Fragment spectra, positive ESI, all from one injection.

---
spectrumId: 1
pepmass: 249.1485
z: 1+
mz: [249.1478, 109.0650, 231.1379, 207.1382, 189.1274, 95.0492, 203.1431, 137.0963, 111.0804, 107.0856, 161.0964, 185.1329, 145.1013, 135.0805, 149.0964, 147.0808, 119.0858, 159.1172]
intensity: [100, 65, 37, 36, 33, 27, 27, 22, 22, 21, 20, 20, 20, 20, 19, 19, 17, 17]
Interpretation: Losses: H2O (water) to 231.1379. Tentative: Rupestonic acid (C15H20O3, [M+H]+), C=C(C(=O)O)C1CCC(C)C2CC(=O)C(C)=C2C1, or a close isomer. RT = 448 s

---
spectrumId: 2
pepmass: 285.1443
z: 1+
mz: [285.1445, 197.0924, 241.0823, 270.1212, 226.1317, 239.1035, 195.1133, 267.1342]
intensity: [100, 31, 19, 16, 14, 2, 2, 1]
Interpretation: The precursor loses C4H8O2 (C4H8O2) to 197.0924. Neutral formula C13H20N2O5 ([M+H]+); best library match Palythene, SMILES O(C)C1=C(NC=CC)CC(O)(CO)CC1=NCC(=O)O. The isomer CCC=NC1=C(OC)C(=NCC(=O)O)CC(O)(CO)C1 fits about as well. RT = 69 s

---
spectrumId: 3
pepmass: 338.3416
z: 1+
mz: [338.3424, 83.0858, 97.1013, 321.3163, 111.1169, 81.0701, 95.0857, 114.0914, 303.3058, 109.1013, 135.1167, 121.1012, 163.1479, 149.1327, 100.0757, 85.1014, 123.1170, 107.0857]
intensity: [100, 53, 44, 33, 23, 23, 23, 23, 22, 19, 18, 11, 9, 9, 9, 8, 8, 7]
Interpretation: Assigned ions: 321.3163 C22H41O+, 97.1013 C7H13+, 83.0858 C6H11+. C22H43NO, [M+H]+, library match (level 2). SMILES NCCCCCCCCCCCCCCCC(=O)C1CCCCC1 Chain, branch and double-bond positions are not determined. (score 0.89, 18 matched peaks). RT = 751 s

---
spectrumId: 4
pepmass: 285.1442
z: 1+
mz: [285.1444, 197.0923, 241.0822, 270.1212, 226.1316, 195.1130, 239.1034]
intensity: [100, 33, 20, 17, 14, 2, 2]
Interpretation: Neutral losses: C4H8O2 (C4H8O2) to 197.0923. [M+H]+ of Palythene (C13H20N2O5); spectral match. N(C=CC)C1=C(OC)C(=NCC(=O)O)CC(O)(CO)C1 The spectrum does not separate it from CCC=NC1=C(OC)C(=NCC(=O)O)CC(O)(CO)C1. RT = 85 s

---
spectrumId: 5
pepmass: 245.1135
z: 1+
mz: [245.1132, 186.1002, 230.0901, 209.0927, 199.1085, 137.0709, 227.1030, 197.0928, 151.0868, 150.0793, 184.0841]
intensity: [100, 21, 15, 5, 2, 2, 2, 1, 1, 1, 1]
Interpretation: Fragments: 227.1030 C10H15N2O4+, 209.0927 C10H13N2O3+, 199.1085 C9H15N2O3+, 137.0709 C7H9N2O+. C10H16N2O5, seen as [M+H]+. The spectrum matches palythine, COC1C(=N)CC(O)(CO)CC1=NCC(=O)O (MSI level 2). RT = 44 s

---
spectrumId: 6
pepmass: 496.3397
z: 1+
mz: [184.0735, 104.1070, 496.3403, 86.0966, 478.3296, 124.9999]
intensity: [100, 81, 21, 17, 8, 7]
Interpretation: Assigned ions: 478.3296 C24H49NO6P+, 184.0735 C5H15NO4P+, 124.9999 C2H6O4P+, 104.1070 C5H14NO+, 86.0966 C5H12N+. Lipid: LPC 16:0 (C24H50NO7P, [M+H]+). The spectrum gives chain length, not branching or attachment site. RT = 614 s

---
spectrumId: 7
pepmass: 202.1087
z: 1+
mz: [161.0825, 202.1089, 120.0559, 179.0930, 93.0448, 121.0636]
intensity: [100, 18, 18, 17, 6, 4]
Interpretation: Fragment formulas: 161.0825 C8H9N4+, 120.0559 C6H6N3+, 93.0448 C5H5N2+. [M+H-H2O]+, C10H13N5O, CC(=CCNc1ncnc2[nH]cnc12)CO, Zeatin [level 2]. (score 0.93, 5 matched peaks). RT = 753 s

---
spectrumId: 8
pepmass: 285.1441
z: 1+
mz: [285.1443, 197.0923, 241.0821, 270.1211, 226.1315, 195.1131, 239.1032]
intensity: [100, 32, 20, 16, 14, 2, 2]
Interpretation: Putatively Palythene (C13H20N2O5, [M+H]+): C1(NC=CC)=C(OC)C(=NCC(=O)O)CC(O)(CO)C1 Alternative with the same formula: CCC=NC1=C(OC)C(=NCC(=O)O)CC(O)(CO)C1. RT = 80 s

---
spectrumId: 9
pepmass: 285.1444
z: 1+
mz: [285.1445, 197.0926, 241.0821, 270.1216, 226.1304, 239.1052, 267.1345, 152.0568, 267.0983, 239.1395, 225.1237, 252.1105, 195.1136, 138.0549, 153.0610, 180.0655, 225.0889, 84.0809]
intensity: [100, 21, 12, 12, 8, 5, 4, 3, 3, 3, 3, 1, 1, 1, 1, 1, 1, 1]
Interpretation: Fragments: 267.1345 C13H19N2O4+, 241.0821 C10H13N2O5+, 239.1395 C12H19N2O3+, 197.0926 C9H13N2O3+. Level 3: C13H20N2O5 | [M+H]+ | CCC=NC1=C(OC)C(=NCC(=O)O)CC(O)(CO)C1 or isomer Ambiguous: Palythene (CC=CNC1=C(OC)C(=NCC(=O)O)CC(O)(CO)C1) fits too. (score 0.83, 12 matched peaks). RT = 59 s

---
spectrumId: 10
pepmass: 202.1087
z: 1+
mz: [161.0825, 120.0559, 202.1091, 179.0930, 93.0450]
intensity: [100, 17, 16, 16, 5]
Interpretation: Main product ions: 161.0825 C8H9N4+, 120.0559 C6H6N3+. Level 2: Zeatin | C10H13N5O | [M+H-H2O]+ | CC(=CCNc1ncnc2[nH]cnc12)CO. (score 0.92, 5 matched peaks). RT = 724 s

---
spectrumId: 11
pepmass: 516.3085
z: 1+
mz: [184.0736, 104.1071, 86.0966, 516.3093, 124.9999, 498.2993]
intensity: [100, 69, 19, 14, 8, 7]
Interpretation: Fragments: 498.2993 C26H45NO6P+, 184.0736 C5H15NO4P+, 124.9999 C2H6O4P+, 104.1071 C5H14NO+, 86.0966 C5H12N+. lysophosphatidylcholine; LPC 18:4; C26H46NO7P; [M+H]+. RT = 571 s

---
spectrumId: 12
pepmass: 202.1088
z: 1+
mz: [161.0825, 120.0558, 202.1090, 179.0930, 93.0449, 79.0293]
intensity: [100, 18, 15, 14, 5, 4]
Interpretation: Peaks explained: 161.0825 C8H9N4+, 120.0558 C6H6N3+, 79.0293 C4H3N2+. Level 2: Zeatin | C10H13N5O | [M+H-H2O]+ | CC(=CCNc1ncnc2[nH]cnc12)CO. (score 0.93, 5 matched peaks). RT = 748 s

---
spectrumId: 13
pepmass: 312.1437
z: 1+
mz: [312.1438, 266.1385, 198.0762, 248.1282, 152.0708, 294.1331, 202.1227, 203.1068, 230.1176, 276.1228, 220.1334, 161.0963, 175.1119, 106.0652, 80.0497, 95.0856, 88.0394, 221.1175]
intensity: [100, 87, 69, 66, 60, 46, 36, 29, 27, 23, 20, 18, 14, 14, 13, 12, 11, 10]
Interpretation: Assigned ions: 266.1385 C14H20NO4+, 198.0762 C9H12NO4+. Formula C15H21NO6, ion [M+H]+. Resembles 3-Pyrrolidineacetic acid, 2-carboxy-4-[(1Z,3E,5R)-5-carboxy-1-methyl-1,3-hexadien-1-yl]-, (2S,3S,4S)- (CC(=CC=CC(C)C(=O)O)C1CNC(C(=O)O)C1CC(=O)O) but not peak for peak; possibly an isomer. RT = 194 s

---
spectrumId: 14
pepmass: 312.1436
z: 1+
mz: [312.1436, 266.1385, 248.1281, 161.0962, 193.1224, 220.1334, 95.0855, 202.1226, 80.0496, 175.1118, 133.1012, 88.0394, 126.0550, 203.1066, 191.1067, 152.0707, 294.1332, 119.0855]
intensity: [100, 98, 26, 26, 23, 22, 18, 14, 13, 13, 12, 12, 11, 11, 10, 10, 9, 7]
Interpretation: Fragment formulas: 266.1385 C14H20NO4+, 248.1281 C14H18NO3+, 161.0962 C11H13O+. C15H21NO6, seen as [M+H]+. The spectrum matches 3-Pyrrolidineacetic acid, 2-carboxy-4-[(1Z,3E,5R)-5-carboxy-1-methyl-1,3-hexadien-1-yl]-, (2S,3S,4S)-, C(=CC=C(C)C1CNC(C(=O)O)C1CC(=O)O)C(C)C(=O)O (MSI level 2). Stereochemistry is not determined. RT = 200 s

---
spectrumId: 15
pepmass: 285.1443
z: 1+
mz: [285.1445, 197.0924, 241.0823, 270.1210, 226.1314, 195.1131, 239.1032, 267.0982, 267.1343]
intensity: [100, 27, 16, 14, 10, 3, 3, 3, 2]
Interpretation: Fragments: 267.1343 C13H19N2O4+, 241.0823 C10H13N2O5+, 239.1032 C11H15N2O4+, 197.0924 C9H13N2O3+, 195.1131 C10H15N2O2+. [M+H]+, C13H20N2O5, CC=CNC1=C(OC)C(=NCC(=O)O)CC(O)(CO)C1, Palythene [level 2] Could also be CCC=NC1=C(OC)C(=NCC(=O)O)CC(O)(CO)C1. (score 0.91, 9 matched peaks). RT = 64 s

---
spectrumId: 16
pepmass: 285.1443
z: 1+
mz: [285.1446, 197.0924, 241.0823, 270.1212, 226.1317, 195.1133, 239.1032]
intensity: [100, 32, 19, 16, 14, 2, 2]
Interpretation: Losses: C4H8O2 (C4H8O2) to 197.0924. [M+H]+ of Palythene (C13H20N2O5); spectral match. CC=CNC1=C(OC)C(=NCC(=O)O)CC(O)(CO)C1 The isomer CCC=NC1=C(OC)C(=NCC(=O)O)CC(O)(CO)C1 fits about as well. RT = 74 s

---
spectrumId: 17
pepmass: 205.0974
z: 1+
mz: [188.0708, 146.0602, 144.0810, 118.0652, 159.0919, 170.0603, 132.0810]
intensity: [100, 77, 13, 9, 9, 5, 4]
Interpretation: Losses: H3N (ammonia) to 188.0708. Neutral formula C11H12N2O2 ([M+H]+); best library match Tryptophan, SMILES c1(CC(N)C(=O)O)c[nH]c2ccccc12. Alternative with the same formula: O=C(O)CNCc1c[nH]c2ccccc12. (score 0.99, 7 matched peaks). RT = 154 s

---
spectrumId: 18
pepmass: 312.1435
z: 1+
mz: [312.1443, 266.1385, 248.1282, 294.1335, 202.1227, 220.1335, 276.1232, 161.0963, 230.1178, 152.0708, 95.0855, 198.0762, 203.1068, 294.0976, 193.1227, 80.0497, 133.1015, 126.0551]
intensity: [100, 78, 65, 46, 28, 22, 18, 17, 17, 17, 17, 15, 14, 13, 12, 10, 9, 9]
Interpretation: Losses: H2O (water) to 294.1335, H4O2 (two waters) to 276.1232, CH2O2 (formic acid (or H2O + CO)) to 266.1385. Level 3: C15H21NO6 | [M+H]+ | 3-Pyrrolidineacetic acid, 2-carboxy-4-[(1Z,3E,5R)-5-carboxy-1-methyl-1,3-hexadien-1-yl]-, (2S,3S,4S)- or isomer | OC(=O)CC1C(C(C)=CC=CC(C)C(=O)O)CNC1C(=O)O. RT = 206 s

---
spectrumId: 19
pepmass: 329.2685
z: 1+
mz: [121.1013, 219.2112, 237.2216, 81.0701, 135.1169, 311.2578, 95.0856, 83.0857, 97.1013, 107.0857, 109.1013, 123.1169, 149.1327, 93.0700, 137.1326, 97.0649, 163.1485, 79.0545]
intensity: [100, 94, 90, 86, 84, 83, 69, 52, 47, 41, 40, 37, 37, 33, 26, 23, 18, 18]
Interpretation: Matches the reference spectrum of MG 16:1: C19H36O4, ion [M+H]+. RT = 608 s

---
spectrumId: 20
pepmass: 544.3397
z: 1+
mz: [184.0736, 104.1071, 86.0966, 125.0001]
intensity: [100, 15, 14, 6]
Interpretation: Fragments: 184.0736 C5H15NO4P+, 125.0001 C2H6O4P+, 104.1071 C5H14NO+, 86.0966 C5H12N+. Lipid: LPC 20:4 (C28H50NO7P, [M+H]+). RT = 599 s

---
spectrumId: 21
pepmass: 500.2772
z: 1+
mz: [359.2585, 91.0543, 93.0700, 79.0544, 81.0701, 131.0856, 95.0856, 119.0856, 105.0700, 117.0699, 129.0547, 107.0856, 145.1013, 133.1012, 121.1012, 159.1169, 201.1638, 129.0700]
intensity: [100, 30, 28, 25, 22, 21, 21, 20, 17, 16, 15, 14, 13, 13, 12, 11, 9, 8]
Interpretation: Fragments: 359.2585 C23H35O3+, 91.0543 C7H7+. Lipid: LPE 20:5 (C25H42NO7P, [M+H]+). RT = 579 s

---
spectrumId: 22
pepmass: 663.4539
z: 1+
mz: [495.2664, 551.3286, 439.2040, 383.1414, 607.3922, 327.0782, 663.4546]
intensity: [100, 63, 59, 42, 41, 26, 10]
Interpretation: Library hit: Tris(2,4-di-tert-butylphenyl)phosphate; C42H63O4P; [M+H]+; CC(C)(C)c1ccc(OP(=O)(Oc2ccc(C(C)(C)C)cc2C(C)(C)C)Oc2ccc(C(C)(C)C)cc2C(C)(C)C)c(C(C)(C)C)c1. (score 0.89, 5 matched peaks). RT = 696 s

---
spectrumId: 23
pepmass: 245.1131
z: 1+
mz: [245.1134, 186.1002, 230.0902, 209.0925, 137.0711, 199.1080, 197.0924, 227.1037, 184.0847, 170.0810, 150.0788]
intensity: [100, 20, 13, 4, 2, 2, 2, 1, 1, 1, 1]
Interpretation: Fragment formulas: 209.0925 C10H13N2O3+, 199.1080 C9H15N2O3+, 137.0711 C7H9N2O+. palythine, C10H16N2O5, [M+H]+, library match (level 2). SMILES COC1C(=N)CC(O)(CO)CC1=NCC(=O)O. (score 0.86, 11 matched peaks). RT = 49 s

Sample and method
Source given for the study: environmental samples
Mass spectrometer: Q Exactive
Sample: material: seawater dissolved organic matter; method: C18 reverse phase, positive ESI, Q Exactive; extract: PPL solid-phase extraction, methanol elution; latitude and longitude as deposited: 34.85 N, 121.42 W
Title: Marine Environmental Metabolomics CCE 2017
